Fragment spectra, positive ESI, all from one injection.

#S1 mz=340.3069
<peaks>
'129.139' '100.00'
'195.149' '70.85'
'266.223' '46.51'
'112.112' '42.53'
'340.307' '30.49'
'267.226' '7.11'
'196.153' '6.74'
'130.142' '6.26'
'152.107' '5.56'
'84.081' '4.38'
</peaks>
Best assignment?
Precursor ion composition C18H38N5O+; no structure assigned. RT = 1.3 min.
Peak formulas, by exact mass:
  84.081: C5H10N+
  112.112: C7H14N+
  129.139: C7H17N2+
  152.107: C9H14NO+
  195.149: C11H19N2O+
  266.223: C15H28N3O+ loss of C3H10N2
  340.307: precursor

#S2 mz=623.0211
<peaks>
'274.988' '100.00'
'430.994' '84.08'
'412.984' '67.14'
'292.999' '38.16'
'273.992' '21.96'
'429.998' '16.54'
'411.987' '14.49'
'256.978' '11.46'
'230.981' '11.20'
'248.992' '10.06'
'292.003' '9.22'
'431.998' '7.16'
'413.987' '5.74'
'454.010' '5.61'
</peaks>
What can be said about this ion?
Not annotated. RT = 1.8 min

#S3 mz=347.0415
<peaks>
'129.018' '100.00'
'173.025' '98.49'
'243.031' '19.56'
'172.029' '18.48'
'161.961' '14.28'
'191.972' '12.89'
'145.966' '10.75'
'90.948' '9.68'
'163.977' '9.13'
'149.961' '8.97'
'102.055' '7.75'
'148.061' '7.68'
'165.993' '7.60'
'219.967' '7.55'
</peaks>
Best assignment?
Not annotated. RT = 1.8 min

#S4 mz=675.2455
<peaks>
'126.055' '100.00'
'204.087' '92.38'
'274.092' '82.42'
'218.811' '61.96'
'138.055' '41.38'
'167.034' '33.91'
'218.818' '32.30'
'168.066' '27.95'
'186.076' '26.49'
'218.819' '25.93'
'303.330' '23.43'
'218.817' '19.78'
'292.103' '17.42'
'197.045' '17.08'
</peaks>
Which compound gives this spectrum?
[M+H]+ of C25H42N2O19: 3'-SLN, CC(=O)NC1C(O)OC(CO)C(OC2OC(CO)C(O)C(OC3(C(=O)O)CC(O)C(NC(C)=O)C(C(O)C(O)CO)O3)C2O)C1O, or an isomer much like it. RT = 1.5 min.
Peak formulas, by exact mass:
  126.055: C6H8NO2+
  138.055: C7H8NO2+
  167.034: C8H7O4+
  168.066: C8H10NO3+
  186.076: C8H12NO4+
  197.045: C9H9O5+
  204.087: C8H14NO5+
  274.092: C11H16NO7+
  292.103: C11H18NO8+

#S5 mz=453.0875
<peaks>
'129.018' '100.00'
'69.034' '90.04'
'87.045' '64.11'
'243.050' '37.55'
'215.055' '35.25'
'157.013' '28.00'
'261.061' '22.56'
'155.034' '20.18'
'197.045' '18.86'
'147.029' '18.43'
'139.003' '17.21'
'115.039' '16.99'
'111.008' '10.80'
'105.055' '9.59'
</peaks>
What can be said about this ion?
Likely formula C16H20O15 ([M+H]+, ion C16H21O15+). RT = 2.3 min.
Peak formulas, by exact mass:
  69.034: C4H5O+
  87.045: C4H7O2+
  105.055: C4H9O3+
  111.008: C5H3O3+
  115.039: C5H7O3+
  129.018: C5H5O4+
  147.029: C5H7O5+
  155.034: C7H7O4+
  157.013: C6H5O5+
  197.045: C9H9O5+
  215.055: C9H11O6+
  243.050: C10H11O7+
  261.061: C10H13O8+

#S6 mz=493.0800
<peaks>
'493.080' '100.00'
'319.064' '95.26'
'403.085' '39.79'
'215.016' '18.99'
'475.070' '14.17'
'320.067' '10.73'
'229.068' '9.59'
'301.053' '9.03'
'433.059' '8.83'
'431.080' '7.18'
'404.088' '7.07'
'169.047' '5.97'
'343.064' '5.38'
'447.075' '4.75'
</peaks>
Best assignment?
Likely formula C16H22O16 ([M+Na]+, ion C16H22NaO16+). RT = 2.3 min.
Peak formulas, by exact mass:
  169.047: C6H10NaO4+
  215.016: C6H8NaO7+
  229.068: C8H14NaO6+
  301.053: C10H14NaO9+
  319.064: C10H16NaO10+
  343.064: C12H16NaO10+
  403.085: C14H20NaO12+ loss of C2H2O4
  431.080: C15H20NaO13+ loss of CH2O3
  433.059: C14H18NaO14+ loss of C2H4O2
  447.075: C15H20NaO14+ loss of CH2O2
  475.070: C16H20NaO15+ loss of H2O
  493.080: precursor
Possible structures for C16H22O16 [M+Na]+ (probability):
  O=C(O)CC(O)(CC(=O)OCC(O)C(O)COC(=O)CC(O)(CC(=O)O)C(=O)O)C(=O)O (in silico), p=0.18
  O=C(O)CC(O)(CC(=O)OCC(O)C(CO)OC(=O)CC(O)(CC(=O)O)C(=O)O)C(=O)O (in silico), p=0.03
  not listed, p=0.79

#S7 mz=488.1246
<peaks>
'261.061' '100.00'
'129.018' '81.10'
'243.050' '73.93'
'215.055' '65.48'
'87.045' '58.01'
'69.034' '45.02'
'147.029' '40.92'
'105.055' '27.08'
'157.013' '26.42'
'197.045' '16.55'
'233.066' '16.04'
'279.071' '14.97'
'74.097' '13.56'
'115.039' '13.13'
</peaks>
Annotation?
The ion is C16H26NO16+. RT = 2.2 min.
Peak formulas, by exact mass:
  69.034: C4H5O+
  87.045: C4H7O2+
  105.055: C4H9O3+
  115.039: C5H7O3+
  129.018: C5H5O4+
  147.029: C5H7O5+
  157.013: C6H5O5+
  197.045: C9H9O5+
  215.055: C9H11O6+
  233.066: C9H13O7+
  243.050: C10H11O7+
  261.061: C10H13O8+
  279.071: C10H15O9+

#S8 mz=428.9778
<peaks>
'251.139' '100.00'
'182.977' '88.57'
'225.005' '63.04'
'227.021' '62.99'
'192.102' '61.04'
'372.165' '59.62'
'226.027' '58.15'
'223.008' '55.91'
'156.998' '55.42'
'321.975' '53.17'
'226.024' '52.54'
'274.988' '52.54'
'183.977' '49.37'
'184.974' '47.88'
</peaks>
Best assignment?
Not annotated. RT = 2.1 min

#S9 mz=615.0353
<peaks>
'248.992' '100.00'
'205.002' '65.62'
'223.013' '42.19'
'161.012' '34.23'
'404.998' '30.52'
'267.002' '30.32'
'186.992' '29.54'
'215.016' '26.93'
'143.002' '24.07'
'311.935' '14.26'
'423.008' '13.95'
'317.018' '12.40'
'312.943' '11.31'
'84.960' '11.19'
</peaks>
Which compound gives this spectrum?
No confident match or formula. RT = 2.0 min

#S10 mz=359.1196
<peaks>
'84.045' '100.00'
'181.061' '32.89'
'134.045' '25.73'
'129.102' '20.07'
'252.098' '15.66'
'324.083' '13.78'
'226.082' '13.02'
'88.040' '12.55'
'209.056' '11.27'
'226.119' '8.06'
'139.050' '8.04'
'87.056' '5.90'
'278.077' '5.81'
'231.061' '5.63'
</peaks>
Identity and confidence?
Likely formula C13H18N4O8 ([M+H]+, ion C13H19N4O8+). RT = 1.7 min.
Peak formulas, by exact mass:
  84.045: C4H6NO+
  87.056: C3H7N2O+
  88.040: C3H6NO2+
  129.102: C6H13N2O+
  134.045: C4H8NO4+
  139.050: C6H7N2O2+
  181.061: C8H9N2O3+
  209.056: C9H9N2O4+
  226.082: C9H12N3O4+
  226.119: C10H16N3O3+
  231.061: C8H11N2O6+
  252.098: C11H14N3O4+
  278.077: C12H12N3O5+ loss of CH7NO3
  324.083: C13H14N3O7+ loss of H2O + NH3
Possible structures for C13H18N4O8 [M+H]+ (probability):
  NC(=O)CC(NC(=O)C1CCC(=O)N1)C(=O)NC(CC(=O)O)C(=O)O (in silico), p=0.21
  not listed, p=0.79

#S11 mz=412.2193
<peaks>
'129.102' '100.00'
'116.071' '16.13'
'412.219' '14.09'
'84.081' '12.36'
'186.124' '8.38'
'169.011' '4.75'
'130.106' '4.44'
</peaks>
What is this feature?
Likely formula C18H29N5O6 ([M+H]+, ion C18H30N5O6+). RT = 2.2 min.
Peak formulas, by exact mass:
  84.081: C5H10N+
  116.071: C5H10NO2+
  129.102: C6H13N2O+
  186.124: C8H16N3O2+
  412.219: precursor
Possible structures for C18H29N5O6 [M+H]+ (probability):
  NCCCCC(NC(=O)CNC(=O)C1CCC(=O)N1)C(=O)N1CCCC1C(=O)O (in silico), p=0.14
  not listed, p=0.86

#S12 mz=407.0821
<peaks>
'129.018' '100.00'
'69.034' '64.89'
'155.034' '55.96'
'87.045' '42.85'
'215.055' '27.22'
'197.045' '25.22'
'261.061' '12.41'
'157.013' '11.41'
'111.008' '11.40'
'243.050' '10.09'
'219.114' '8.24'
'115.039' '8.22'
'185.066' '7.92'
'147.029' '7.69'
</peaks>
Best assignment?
Likely formula C15H18O13 ([M+H]+, ion C15H19O13+). RT = 2.4 min.
Peak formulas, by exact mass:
  69.034: C4H5O+
  87.045: C4H7O2+
  111.008: C5H3O3+
  115.039: C5H7O3+
  129.018: C5H5O4+
  147.029: C5H7O5+
  155.034: C7H7O4+
  157.013: C6H5O5+
  185.066: C5H13O7+
  197.045: C9H9O5+
  215.055: C9H11O6+
  243.050: C10H11O7+
  261.061: C10H13O8+

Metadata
Sample origin: Vipera
MS platform: Q Exactive HF
Preparation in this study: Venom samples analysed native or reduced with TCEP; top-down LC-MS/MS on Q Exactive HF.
Sample metadata: treatment: native (not reduced); material: venom
Study: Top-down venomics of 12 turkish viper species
